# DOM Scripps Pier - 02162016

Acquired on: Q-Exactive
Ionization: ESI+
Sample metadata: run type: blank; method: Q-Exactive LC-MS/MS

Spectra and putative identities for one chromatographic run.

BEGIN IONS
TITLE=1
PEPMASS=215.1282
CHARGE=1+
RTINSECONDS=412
79.0545 5 C6H7+ (loss of C5H12O4)
81.0701 20 C6H9+ (loss of C5H10O4)
83.0494 5 C5H7O+ (loss of C6H12O3)
91.0542 14 C7H7+ (loss of C4H12O4)
93.0700 6 C7H9+ (loss of C4H10O4)
95.0856 15
105.0701 29 C8H9+ (loss of C3H10O4)
107.0858 29 C8H11+ (loss of C3H8O4)
109.0648 4 C7H9O+ (loss of C4H10O3)
109.1014 73 C8H13+ (loss of C3H6O4)
113.0600 5 C6H9O2+ (loss of C5H10O2)
123.0804 32
123.1169 5 C9H15+ (loss of C2H4O4)
127.0750 4
127.1122 5
133.1013 100 C10H13+ (loss of CH6O4)
151.0757 39
151.1120 75 C10H15O+ (loss of CH2O2 + H2O)
169.1226 16
179.1071 4
197.1164 4
215.1259 54 C11H19O4+ precursor
END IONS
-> [M+H]+ of C11H18O4. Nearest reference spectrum 2-Undecenedioic acid, O=C(O)C=CCCCCCCCC(=O)O; the fit is partial, so an isomer is as likely.

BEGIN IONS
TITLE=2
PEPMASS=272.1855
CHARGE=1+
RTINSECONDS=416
83.0492 6 C5H7O+ (loss of C9H19NO3)
93.0699 4
109.1018 13 C8H13+ (loss of C6H13NO4)
110.0603 10
111.0443 28 C6H7O2+ (loss of C8H19NO2)
121.1016 4
135.1171 12 C10H15+ (loss of C4H11NO4)
145.1012 10 C11H13+ (loss of C3H13NO4)
147.1172 4 C11H15+ (loss of C3H11NO4)
149.0961 4
153.1277 25 C10H17O+ (loss of C4H9NO3)
163.1120 39 C11H15O+ (loss of C3H11NO3)
173.0969 8 C12H13O+ (loss of C2H13NO3)
181.1225 48 C11H17O2+ (loss of C3H9NO2)
191.1067 47 C12H15O2+ (loss of C2H11NO2)
208.1336 56 C12H18NO2+ (loss of C2H8O2)
209.1179 18 C12H17O3+ (loss of C2H9NO)
226.1443 12 C12H20NO3+ (loss of C2H6O)
227.1058 4
227.1282 100 C12H19O4+ (loss of C2H7N)
254.1745 23 C14H24NO3+ (loss of H2O)
255.1592 26 C14H23O4+ (loss of NH3)
END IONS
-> The ion is C14H26NO4+. Estimated probability 0.98.

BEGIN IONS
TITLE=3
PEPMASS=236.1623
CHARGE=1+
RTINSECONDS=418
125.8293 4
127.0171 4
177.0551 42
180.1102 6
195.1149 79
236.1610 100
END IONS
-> Not annotated.

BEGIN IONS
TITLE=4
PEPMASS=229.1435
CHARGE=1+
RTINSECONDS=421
81.0702 19 C6H9+ (loss of C6H12O4)
85.0286 19
91.0544 14 C7H7+ (loss of C5H14O4)
93.0699 5 C7H9+ (loss of C5H12O4)
95.0857 4 C7H11+ (loss of C5H10O4)
97.0650 4 C6H9O+ (loss of C6H12O3)
105.0701 13 C8H9+ (loss of C4H12O4)
107.0854 8 C8H11+ (loss of C4H10O4)
109.1013 4 C8H13+ (loss of C4H8O4)
119.0859 13 C9H11+ (loss of C3H10O4)
121.1013 8 C9H13+ (loss of C3H8O4)
123.1169 18 C9H15+ (loss of C3H6O4)
133.1012 13 C10H13+ (loss of C2H8O4)
147.1170 82 C11H15+ (loss of CH6O4)
151.1119 4
157.1014 12 C12H13+ (loss of H8O4)
165.1277 40 C11H17O+ (loss of CH2O2 + H2O)
175.1120 19 C12H15O+ (loss of 3 H2O)
179.1067 5
193.1223 10 C12H17O2+ (loss of 2 H2O)
211.1328 13
229.1436 100 C12H21O4+ precursor
END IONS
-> C12H20O4, [M+H]+: FA 12:2;O2 or an isomer (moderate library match). The places of the oxygens and of any double bond are not determined.

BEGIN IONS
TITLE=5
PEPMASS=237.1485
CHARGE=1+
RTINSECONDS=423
81.0700 30 C6H9+ (loss of C8H12O3)
83.0495 18 C5H7O+ (loss of C9H14O2)
93.0700 5 C7H9+ (loss of C7H12O3)
95.0857 11 C7H11+ (loss of C7H10O3)
101.0234 16 C4H5O3+ (loss of C10H16)
107.0856 7 C8H11+ (loss of C6H10O3)
111.0441 100 C6H7O2+ (loss of C8H14O)
119.0860 20 C9H11+ (loss of C5H10O3)
121.1016 26 C9H13+ (loss of C5H8O3)
131.0857 14 C10H11+ (loss of C4H10O3)
133.1017 12 C10H13+ (loss of C4H8O3)
157.1013 6 C12H13+ (loss of C2H8O3)
159.1171 23 C12H15+ (loss of C2H6O3)
163.0757 5 C10H11O2+ (loss of C4H10O)
167.1435 6 C11H19O+ (loss of C3H2O2)
177.1276 15 C12H17O+ (loss of C2H4O2)
179.1071 6 C11H15O2+ (loss of C3H6O)
191.1432 12 C13H19O+ (loss of CH2O2)
201.1276 5 C14H17O+ (loss of 2 H2O)
213.9226 5
219.1380 28 C14H19O2+ (loss of H2O)
237.1491 22 C14H21O3+ precursor
END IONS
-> The ion is C14H21O3+. Estimated probability 1.00.

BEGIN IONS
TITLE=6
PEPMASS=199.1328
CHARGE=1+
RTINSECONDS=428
79.0546 27 C6H7+ (loss of C5H12O3)
81.0703 29 C6H9+ (loss of C5H10O3)
83.0495 10 C5H7O+ (loss of C6H12O2)
83.0858 28 C6H11+ (loss of C5H8O3)
85.0651 4 C5H9O+ (loss of C6H10O2)
91.0544 4 C7H7+ (loss of C4H12O3)
93.0701 56 C7H9+ (loss of C4H10O3)
95.0857 31 C7H11+ (loss of C4H8O3)
97.0650 48 C6H9O+ (loss of C5H10O2)
106.9921 12
107.0858 55 C8H11+ (loss of C3H8O3)
109.1014 20 C8H13+ (loss of C3H6O3)
111.0808 17 C7H11O+ (loss of C4H8O2)
111.1171 25 C8H15+ (loss of C3H4O3)
121.1015 12 C9H13+ (loss of C2H6O3)
125.0027 18
135.1171 100 C10H15+ (loss of CH2O2 + H2O)
145.1014 10 C11H13+ (loss of 3 H2O)
153.1277 25 C10H17O+ (loss of CH2O2)
158.0033 14
163.1120 5 C11H15O+ (loss of 2 H2O)
176.0136 6
END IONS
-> C11H19O3+; most likely C11H18O3 as [M+H]+. No structure assigned. Estimated probability 0.74.

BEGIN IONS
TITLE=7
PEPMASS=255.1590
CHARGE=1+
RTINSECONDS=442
79.0545 10 C6H7+ (loss of C8H16O4)
81.0338 17 C5H5O+ (loss of C9H18O3)
81.0702 14 C6H9+ (loss of C8H14O4)
83.0494 7 C5H7O+ (loss of C9H16O3)
91.0544 7 C7H7+ (loss of C7H16O4)
93.0701 8 C7H9+ (loss of C7H14O4)
95.0493 17 C6H7O+ (loss of C8H16O3)
97.0650 12 C6H9O+ (loss of C8H14O3)
107.0493 39 C7H7O+ (loss of C7H16O3)
117.0701 8 C9H9+ (loss of C5H14O4)
119.0857 6 C9H11+ (loss of C5H12O4)
121.1014 25 C9H13+ (loss of C5H10O4)
131.0858 15 C10H11+ (loss of C4H12O4)
135.1170 16 C10H15+ (loss of C4H8O4)
145.0651 14
145.1014 40 C11H13+ (loss of C3H10O4)
155.0858 29 C12H11+ (loss of C2H12O4)
163.1121 79 C11H15O+ (loss of C3H8O3)
173.0965 100 C12H13O+ (loss of C2H10O3)
191.1069 59 C12H15O2+ (loss of C2H8O2)
209.1176 20 C12H17O3+ (loss of C2H6O)
227.1283 14 C12H19O4+ (loss of C2H4)
END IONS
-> The ion is C14H23O4+. Estimated probability 1.00.

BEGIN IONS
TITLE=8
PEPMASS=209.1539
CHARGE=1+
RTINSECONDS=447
79.0546 34 C6H7+ (loss of C7H14O2)
81.0702 100 C6H9+ (loss of C7H12O2)
83.0858 24 C6H11+ (loss of C7H10O2)
84.9600 30
91.0544 9 C7H7+ (loss of C6H14O2)
93.0701 40 C7H9+ (loss of C6H12O2)
95.0857 97 C7H11+ (loss of C6H10O2)
97.0650 16 C6H9O+ (loss of C7H12O)
107.0856 41 C8H11+ (loss of C5H10O2)
109.1014 10 C8H13+ (loss of C5H8O2)
111.0806 9 C7H11O+ (loss of C6H10O)
121.1012 28 C9H13+ (loss of C4H8O2)
125.1156 9
131.0860 26 C10H11+ (loss of C3H10O2)
145.1013 11 C11H13+ (loss of C2H8O2)
147.1173 10 C11H15+ (loss of C2H6O2)
149.1329 20 C11H17+ (loss of C2H4O2)
163.1483 11 C12H19+ (loss of CH2O2)
173.1328 52 C13H17+ (loss of 2 H2O)
181.1786 36
191.1438 20 C13H19O+ (loss of H2O)
209.1540 76 C13H21O2+ precursor
END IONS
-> The ion is C13H21O2+. Estimated probability 1.00.

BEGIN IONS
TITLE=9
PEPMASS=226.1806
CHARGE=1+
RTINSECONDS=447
79.0545 5 C6H7+ (loss of C7H17NO2)
81.0702 21 C6H9+ (loss of C7H15NO2)
83.0858 20 C6H11+ (loss of C7H13NO2)
93.0701 8 C7H9+ (loss of C6H15NO2)
95.0857 18 C7H11+ (loss of C6H13NO2)
97.0650 6 C6H9O+ (loss of C7H15NO)
97.1014 13 C7H13+ (loss of C6H11NO2)
100.0758 5 C5H10NO+ (loss of C8H14O)
107.0857 16 C8H11+ (loss of C5H13NO2)
109.1013 4 C8H13+ (loss of C5H11NO2)
111.0806 6 C7H11O+ (loss of C6H13NO)
114.0915 4 C6H12NO+ (loss of C7H12O)
121.1014 13 C9H13+ (loss of C4H11NO2)
124.1123 6 C8H14N+ (loss of C5H10O2)
138.1279 5 C9H16N+ (loss of C4H8O2)
163.1484 32 C12H19+ (loss of CH5NO2)
173.1328 8 C13H17+ (loss of 2 H2O + NH3)
180.1749 68 C12H22N+ (loss of CH2O2)
181.1589 11 C12H21O+ (loss of CH3NO)
198.1855 9
208.1699 9 C13H22NO+ (loss of H2O)
226.1806 100 C13H24NO2+ precursor
END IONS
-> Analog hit: Brassylic acid | O=C(O)CCCCCCCCCCCC(=O)O | [M+H-H2O]+ | delta -0.9840 | +HN -O. (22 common, 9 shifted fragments) Ion formula C13H24NO2+. Suggests O replaced by NH (such as acid to amide). The link is tentative.

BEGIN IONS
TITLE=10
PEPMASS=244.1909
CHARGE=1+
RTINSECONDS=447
81.0701 8 C6H9+ (loss of C7H17NO3)
83.0858 7 C6H11+ (loss of C7H15NO3)
95.0856 6 C7H11+ (loss of C6H15NO3)
97.1013 5 C7H13+ (loss of C6H13NO3)
107.0857 6 C8H11+ (loss of C5H15NO3)
121.1013 5 C9H13+ (loss of C4H13NO3)
163.1484 15 C12H19+ (loss of CH7NO3)
173.1327 4 C13H17+ (loss of H9NO3)
180.1749 29 C12H22N+ (loss of CH2O2 + H2O)
181.1589 6 C12H21O+ (loss of CH5NO2)
198.1854 5 C12H24NO+ (loss of CH2O2)
208.1698 8 C13H22NO+ (loss of 2 H2O)
226.1805 100 C13H24NO2+ (loss of H2O)
END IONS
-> C13H26NO3+; most likely C13H25NO3 as [M+H]+. No structure assigned. Likely class: Fatty Acyls. Estimated probability 0.99.
Chance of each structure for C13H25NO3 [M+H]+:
13-amino-13-oxotridecanoic acid, NC(=O)CCCCCCCCCCCC(=O)O (in silico) 21%
other 79%

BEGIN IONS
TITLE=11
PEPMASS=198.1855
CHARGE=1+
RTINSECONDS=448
81.0702 26 C6H9+ (loss of C6H15NO)
83.0858 56 C6H11+ (loss of C6H13NO)
86.0603 9 C4H8NO+ (loss of C8H16)
93.0701 10 C7H9+ (loss of C5H15NO)
95.0857 20 C7H11+ (loss of C5H13NO)
97.0650 19 C6H9O+ (loss of C6H15N)
97.1014 43 C7H13+ (loss of C5H11NO)
100.0758 20 C5H10NO+ (loss of C7H14)
107.0857 29 C8H11+ (loss of C4H13NO)
109.1014 9 C8H13+ (loss of C4H11NO)
111.0807 14 C7H11O+ (loss of C5H13N)
114.0915 20 C6H12NO+ (loss of C6H12)
121.1013 16 C9H13+ (loss of C3H11NO)
123.1171 12 C9H15+ (loss of C3H9NO)
125.0964 12 C8H13O+ (loss of C4H11N)
128.1072 11 C7H14NO+ (loss of C5H10)
135.1172 10 C10H15+ (loss of C2H9NO)
139.1482 7 C10H19+ (loss of C2H5NO)
156.1752 6
163.1485 88 C12H19+ (loss of H2O + NH3)
181.1590 48 C12H21O+ (loss of NH3)
198.1856 100 C12H24NO+ precursor
END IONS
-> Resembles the [M+H-H2O]+ spectrum of 3-hydroxylauric acid (CCCCCCCCCC(O)CC(=O)O, m/z 199.1693); the precursor differs by +HN -O. 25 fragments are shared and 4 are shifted. Ion formula C12H24NO+. Likely change: O replaced by NH (such as acid to amide).

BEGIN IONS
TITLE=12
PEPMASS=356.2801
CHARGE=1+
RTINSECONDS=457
81.0700 7 C6H9+
84.0811 4 C5H10N+
90.9081 1
123.1169 18 C9H15+
139.1117 1 C9H15O+
140.1433 10 C9H18N+
154.0097 1
154.1230 2 C9H16NO+
161.0964 7 C11H13O+ (loss of C9H25NO3)
161.2048 1
171.1490 1
176.1205 1
177.0918 2 C11H13O2+ (loss of C9H25NO2)
217.1451 2
249.1850 5
287.1166 2
356.2802 100 C20H38NO4+ precursor
END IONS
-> C20H38NO4+; most likely C20H37NO4 as [M+H]+. No structure assigned. Estimated probability 0.94.
Chance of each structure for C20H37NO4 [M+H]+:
COC(=O)CCCCCCCCC(=O)OC1CC(C)(C)NC(C)(C)C1 (in silico) 20%
other 80%

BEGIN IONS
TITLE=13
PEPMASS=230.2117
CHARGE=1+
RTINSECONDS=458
81.0702 28 C6H9+ (loss of C7H19NO2)
83.0858 32 C6H11+ (loss of C7H17NO2)
93.0700 13 C7H9+ (loss of C6H19NO2)
95.0857 39 C7H11+ (loss of C6H17NO2)
97.0649 18 C6H9O+ (loss of C7H19NO)
97.1013 46 C7H13+ (loss of C6H15NO2)
107.0856 22 C8H11+ (loss of C5H17NO2)
109.1013 15 C8H13+ (loss of C5H15NO2)
111.0806 18 C7H11O+ (loss of C6H17NO)
111.1170 18 C8H15+ (loss of C5H13NO2)
121.1013 41 C9H13+ (loss of C4H15NO2)
123.1168 7 C9H15+ (loss of C4H13NO2)
125.0963 17 C8H13O+ (loss of C5H15NO)
135.1170 29 C10H15+ (loss of C3H13NO2)
139.1118 18
148.1204 11
149.1326 6 C11H17+ (loss of C2H11NO2)
177.1640 100 C13H21+ (loss of 2 H2O + NH3)
195.1745 59 C13H23O+ (loss of H2O + NH3)
212.2011 31 C13H26NO+ (loss of H2O)
213.1851 7 C13H25O2+ (loss of NH3)
230.2119 20 C13H28NO2+ precursor
END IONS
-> The ion is C13H28NO2+. Estimated probability 0.99.

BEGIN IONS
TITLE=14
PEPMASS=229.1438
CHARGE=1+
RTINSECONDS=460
79.0545 4 C6H7+ (loss of C6H14O4)
81.0702 41 C6H9+ (loss of C6H12O4)
83.0858 6 C6H11+ (loss of C6H10O4)
91.0542 9 C7H7+ (loss of C5H14O4)
93.0700 4 C7H9+ (loss of C5H12O4)
95.0857 9 C7H11+ (loss of C5H10O4)
97.0649 3 C6H9O+ (loss of C6H12O3)
105.0701 21 C8H9+ (loss of C4H12O4)
107.0856 10 C8H11+ (loss of C4H10O4)
119.0858 16 C9H11+ (loss of C3H10O4)
121.1013 19 C9H13+ (loss of C3H8O4)
123.0809 4 C8H11O+ (loss of C4H10O3)
123.1169 33 C9H15+ (loss of C3H6O4)
127.0752 6 C7H11O2+ (loss of C5H10O2)
137.1324 3 C10H17+ (loss of C2H4O4)
147.1170 100 C11H15+ (loss of CH6O4)
165.1277 50 C11H17O+ (loss of CH2O2 + H2O)
183.1380 5 C11H19O2+ (loss of CH2O2)
229.1436 8 C12H21O4+ precursor
END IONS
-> Lipid FA 12:2;O2 (C12H20O4, [M+H]+), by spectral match.

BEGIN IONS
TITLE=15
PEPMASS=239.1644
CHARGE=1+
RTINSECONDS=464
81.0702 22 C6H9+ (loss of C8H14O3)
89.0600 27
95.0856 12 C7H11+ (loss of C7H12O3)
105.0336 24 C7H5O+ (loss of C7H18O2)
105.0701 7 C8H9+ (loss of C6H14O3)
107.0856 7 C8H11+ (loss of C6H12O3)
109.0652 20 C7H9O+ (loss of C7H14O2)
119.0856 20 C9H11+ (loss of C5H12O3)
121.1014 28 C9H13+ (loss of C5H10O3)
123.0805 100 C8H11O+ (loss of C6H12O2)
133.0865 7
133.1013 9 C10H13+ (loss of C4H10O3)
135.1171 11 C10H15+ (loss of C4H8O3)
149.0968 7 C10H13O+ (loss of C4H10O2)
151.1118 8 C10H15O+ (loss of C4H8O2)
161.0966 6 C11H13O+ (loss of C3H10O2)
163.0754 34
175.1484 19 C13H19+ (loss of CH2O2 + H2O)
193.0858 9
211.1695 33 C13H23O2+ (loss of CO)
221.1535 40 C14H21O2+ (loss of H2O)
239.1642 99 C14H23O3+ precursor
END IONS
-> The ion is C14H23O3+. Estimated probability 1.00.

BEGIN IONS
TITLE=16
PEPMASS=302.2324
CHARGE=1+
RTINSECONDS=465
81.0703 24 C6H9+
83.0860 10 C6H11+
95.0857 41 C7H11+
97.0651 9 C6H9O+
97.1012 7 C7H13+
109.1012 42 C8H13+ (loss of C8H19NO4)
111.1170 7 C8H15+ (loss of C8H17NO4)
119.0856 11 C9H11+ (loss of C7H21NO4)
133.1015 21 C10H13+ (loss of C6H19NO4)
135.1176 6 C10H15+ (loss of C6H17NO4)
147.1171 9 C11H15+ (loss of C5H17NO4)
175.1485 53 C13H19+ (loss of C3H13NO4)
177.1642 7 C13H21+ (loss of C3H11NO4)
193.1587 41 C13H21O+ (loss of C3H11NO3)
207.1387 25 C13H19O2+ (loss of C3H13NO2)
210.1853 63 C13H24NO+ (loss of C3H8O3)
211.1696 25 C13H23O2+ (loss of C3H9NO2)
212.2015 12 C13H26NO+ (loss of C3H6O3)
228.1962 100 C13H26NO2+ (loss of C3H6O2)
229.1804 8 C13H25O3+ (loss of C3H7NO)
285.2057 43 C16H29O4+ (loss of NH3)
302.2361 12 C16H32NO4+ precursor
END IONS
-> The ion is C16H32NO4+. Estimated probability 0.93.

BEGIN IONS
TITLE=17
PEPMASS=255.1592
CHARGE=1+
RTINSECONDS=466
81.0701 15 C6H9+ (loss of C8H14O4)
83.0494 29 C5H7O+ (loss of C9H16O3)
93.0700 18 C7H9+ (loss of C7H14O4)
97.0649 18 C6H9O+ (loss of C8H14O3)
107.0492 27 C7H7O+ (loss of C7H16O3)
107.0855 21 C8H11+ (loss of C6H12O4)
109.1014 23 C8H13+ (loss of C6H10O4)
111.0443 72 C6H7O2+ (loss of C8H16O2)
111.0806 18 C7H11O+ (loss of C7H12O3)
119.0857 17 C9H11+ (loss of C5H12O4)
121.1014 38 C9H13+ (loss of C5H10O4)
135.1169 45 C10H15+ (loss of C4H8O4)
145.1012 32 C11H13+ (loss of C3H10O4)
149.0964 14 C10H13O+ (loss of C4H10O3)
153.1277 79 C10H17O+ (loss of C4H6O3)
163.1120 100 C11H15O+ (loss of C3H8O3)
173.0963 36 C12H13O+ (loss of C2H10O3)
181.1226 91 C11H17O2+ (loss of C3H6O2)
191.1069 91 C12H15O2+ (loss of C2H8O2)
209.1176 31 C12H17O3+ (loss of C2H6O)
219.1385 24 C14H19O2+ (loss of 2 H2O)
227.1284 89 C12H19O4+ (loss of C2H4)
END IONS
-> The ion is C14H23O4+. Estimated probability 1.00.

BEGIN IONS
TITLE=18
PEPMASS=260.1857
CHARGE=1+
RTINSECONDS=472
81.0702 6 C6H9+ (loss of C7H17NO4)
95.0857 7 C7H11+ (loss of C6H15NO4)
119.0858 4 C9H11+ (loss of C4H15NO4)
123.0805 5 C8H11O+ (loss of C5H15NO3)
133.1015 5 C10H13+ (loss of C3H13NO4)
137.1328 5 C10H17+ (loss of C3H9NO4)
161.1327 30 C12H17+ (loss of CH9NO4)
179.1433 23 C12H19O+ (loss of CH7NO3)
189.1271 11 C13H17O+ (loss of H9NO3)
207.1385 7 C13H19O2+ (loss of 2 H2O + NH3)
225.1492 8 C13H21O3+ (loss of H2O + NH3)
243.1592 100 C13H23O4+ (loss of NH3)
END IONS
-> The ion is C13H26NO4+. Estimated probability 1.00.

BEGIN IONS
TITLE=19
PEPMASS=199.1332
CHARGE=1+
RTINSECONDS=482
79.0546 19 C6H7+ (loss of C5H12O3)
81.0702 14 C6H9+ (loss of C5H10O3)
83.0495 3
83.0858 36 C6H11+ (loss of C5H8O3)
93.0701 12 C7H9+ (loss of C4H10O3)
97.1014 100 C7H13+ (loss of C4H6O3)
106.9921 8
107.0857 40 C8H11+ (loss of C3H8O3)
109.1012 4
111.0809 6 C7H11O+ (loss of C4H8O2)
111.1171 9 C8H15+ (loss of C3H4O3)
117.0698 3
125.0027 14
125.0963 65 C8H13O+ (loss of C3H6O2)
135.0804 13 C9H11O+ (loss of C2H8O2)
153.0918 5 C9H13O2+ (loss of C2H6O)
158.0030 9
163.1484 3
176.0135 5
END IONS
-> The ion is C11H19O3+. Estimated probability 1.00.
Chance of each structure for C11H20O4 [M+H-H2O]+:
azelaic acid monoethyl ester, CCOC(=O)CCCCCCCC(=O)O 21%
other 79%

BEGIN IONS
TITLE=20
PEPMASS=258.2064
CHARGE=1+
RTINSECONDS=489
81.0702 5 C6H9+ (loss of C8H19NO3)
83.0858 4 C6H11+ (loss of C8H17NO3)
95.0857 11 C7H11+ (loss of C7H17NO3)
97.1013 5 C7H13+ (loss of C7H15NO3)
107.0857 3
109.1013 4
121.1013 7 C9H13+ (loss of C5H15NO3)
135.1169 4
138.1279 4 C9H16N+ (loss of C5H12O3)
177.1641 9 C13H21+ (loss of CH7NO3)
194.1906 23 C13H24N+ (loss of CH2O2 + H2O)
195.1745 4
212.2012 5 C13H26NO+ (loss of CH2O2)
222.1855 6 C14H24NO+ (loss of 2 H2O)
240.1961 100 C14H26NO2+ (loss of H2O)
END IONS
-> C14H28NO3+; most likely C14H27NO3 as [M+H]+. No structure assigned. Likely class: Fatty Acyls. Estimated probability 1.00.
Chance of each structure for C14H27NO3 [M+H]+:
14-amino-14-oxotetradecanoic acid, NC(=O)CCCCCCCCCCCCC(=O)O (in silico) 12%
14-amino-7-oxotetradecanoic acid, NCCCCCCCC(=O)CCCCCC(=O)O 6%
other 82%

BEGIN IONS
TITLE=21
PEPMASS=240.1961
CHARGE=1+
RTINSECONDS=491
81.0702 16 C6H9+ (loss of C8H17NO2)
83.0858 15 C6H11+ (loss of C8H15NO2)
93.0701 9 C7H9+ (loss of C7H17NO2)
95.0857 31 C7H11+ (loss of C7H15NO2)
97.0649 6 C6H9O+ (loss of C8H17NO)
97.1013 17 C7H13+ (loss of C7H13NO2)
107.0857 14 C8H11+ (loss of C6H15NO2)
109.1014 11 C8H13+ (loss of C6H13NO2)
111.0807 6 C7H11O+ (loss of C7H15NO)
121.1014 23 C9H13+ (loss of C5H13NO2)
124.1121 8 C8H14N+ (loss of C6H12O2)
135.1169 13 C10H15+ (loss of C4H11NO2)
138.1280 12 C9H16N+ (loss of C5H10O2)
152.1436 7 C10H18N+ (loss of C4H8O2)
163.1484 16 C12H19+ (loss of C2H7NO2)
177.1641 18 C13H21+ (loss of CH5NO2)
181.1590 10 C12H21O+ (loss of C2H5NO)
194.1905 53 C13H24N+ (loss of CH2O2)
195.1746 8 C13H23O+ (loss of CH3NO)
212.2012 10 C13H26NO+ (loss of CO)
222.1849 8 C14H24NO+ (loss of H2O)
240.1961 100 C14H26NO2+ precursor
END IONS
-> The ion is C14H26NO2+. Estimated probability 1.00. Co-elutes with 20, which gives this ion as a fragment: possibly formed in the source.

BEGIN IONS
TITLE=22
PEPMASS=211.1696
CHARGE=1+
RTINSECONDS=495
81.0702 46 C6H9+ (loss of C7H14O2)
83.0859 31 C6H11+ (loss of C7H12O2)
91.0547 13 C7H7+ (loss of C6H16O2)
93.0700 18 C7H9+ (loss of C6H14O2)
95.0858 100 C7H11+ (loss of C6H12O2)
97.0651 14 C6H9O+ (loss of C7H14O)
97.1014 21 C7H13+ (loss of C6H10O2)
105.0337 15
105.0701 15 C8H9+ (loss of C5H14O2)
107.0858 15 C8H11+ (loss of C5H12O2)
109.1015 53 C8H13+ (loss of C5H10O2)
119.0858 30
121.1014 12 C9H13+ (loss of C4H10O2)
133.1014 36 C10H13+ (loss of C3H10O2)
137.0965 12 C9H13O+ (loss of C4H10O)
147.1171 15 C11H15+ (loss of C2H8O2)
149.0602 12
149.1331 13 C11H17+ (loss of C2H6O2)
151.1484 16 C11H19+ (loss of C2H4O2)
175.1487 65 C13H19+ (loss of 2 H2O)
193.1587 25 C13H21O+ (loss of H2O)
211.1704 23 C13H23O2+ precursor
END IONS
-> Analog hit: 3-hydroxylauric acid | CCCCCCCCCC(O)CC(=O)O | [M+H-H2O]+ | delta +12.0000 | +C. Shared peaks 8, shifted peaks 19. Ion formula C13H23O2+. The formula is firmer than the structure.

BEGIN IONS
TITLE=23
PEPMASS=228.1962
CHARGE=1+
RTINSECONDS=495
81.0702 39 C6H9+ (loss of C7H17NO2)
83.0858 40 C6H11+ (loss of C7H15NO2)
93.0701 12 C7H9+ (loss of C6H17NO2)
95.0857 100 C7H11+ (loss of C6H15NO2)
97.0650 9 C6H9O+ (loss of C7H17NO)
97.1014 30 C7H13+ (loss of C6H13NO2)
105.0700 7 C8H9+ (loss of C5H17NO2)
107.0857 8 C8H11+ (loss of C5H15NO2)
109.1014 66 C8H13+ (loss of C5H13NO2)
111.0806 11 C7H11O+ (loss of C6H15NO)
119.0858 19 C9H11+ (loss of C4H15NO2)
123.1170 8 C9H15+ (loss of C4H11NO2)
133.1014 24 C10H13+ (loss of C3H13NO2)
135.1170 8 C10H15+ (loss of C3H11NO2)
137.0962 10
147.1171 14 C11H15+ (loss of C2H11NO2)
149.1328 9 C11H17+ (loss of C2H9NO2)
151.1484 13 C11H19+ (loss of C2H7NO2)
175.1484 81 C13H19+ (loss of 2 H2O + NH3)
193.1590 36 C13H21O+ (loss of H2O + NH3)
211.1696 12 C13H23O2+ (loss of NH3)
228.1962 19 C13H26NO2+ precursor
END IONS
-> The ion is C13H26NO2+. Likely class: Fatty Acyls. Estimated probability 1.00.

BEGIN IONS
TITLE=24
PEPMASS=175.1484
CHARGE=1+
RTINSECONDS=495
79.0546 6 C6H7+ (loss of C7H12)
81.0703 8 C6H9+ (loss of C7H10)
91.0545 9 C7H7+ (loss of C6H12)
93.0702 10 C7H9+ (loss of C6H10)
95.0858 8 C7H11+ (loss of C6H8)
105.0702 17 C8H9+ (loss of C5H10)
119.0861 27 C9H11+ (loss of C4H8)
133.1015 40 C10H13+ (loss of C3H6)
147.1172 24 C11H15+ (loss of C2H4)
175.1484 100 C13H19+ precursor
END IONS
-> The ion is C13H19+. Estimated probability 1.00.

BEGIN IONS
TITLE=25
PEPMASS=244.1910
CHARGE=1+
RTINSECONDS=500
81.0702 7 C6H9+ (loss of C7H17NO3)
83.0859 8 C6H11+ (loss of C7H15NO3)
93.0702 5 C7H9+ (loss of C6H17NO3)
95.0857 4
97.0650 3
107.0856 6 C8H11+ (loss of C5H15NO3)
111.0807 3
121.1013 4
149.1328 26 C11H17+ (loss of C2H9NO3)
159.1174 6 C12H15+ (loss of CH11NO3)
166.1594 22 C11H20N+ (loss of C2H6O3)
167.1434 13 C11H19O+ (loss of C2H7NO2)
177.1278 4
184.1700 4 C11H22NO+ (loss of C2H4O2)
194.1543 7 C12H20NO+ (loss of CH6O2)
212.1649 100 C12H22NO2+ (loss of CH4O)
END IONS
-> C13H26NO3+; most likely C13H25NO3 as [M+H]+. No structure assigned. Estimated probability 1.00.
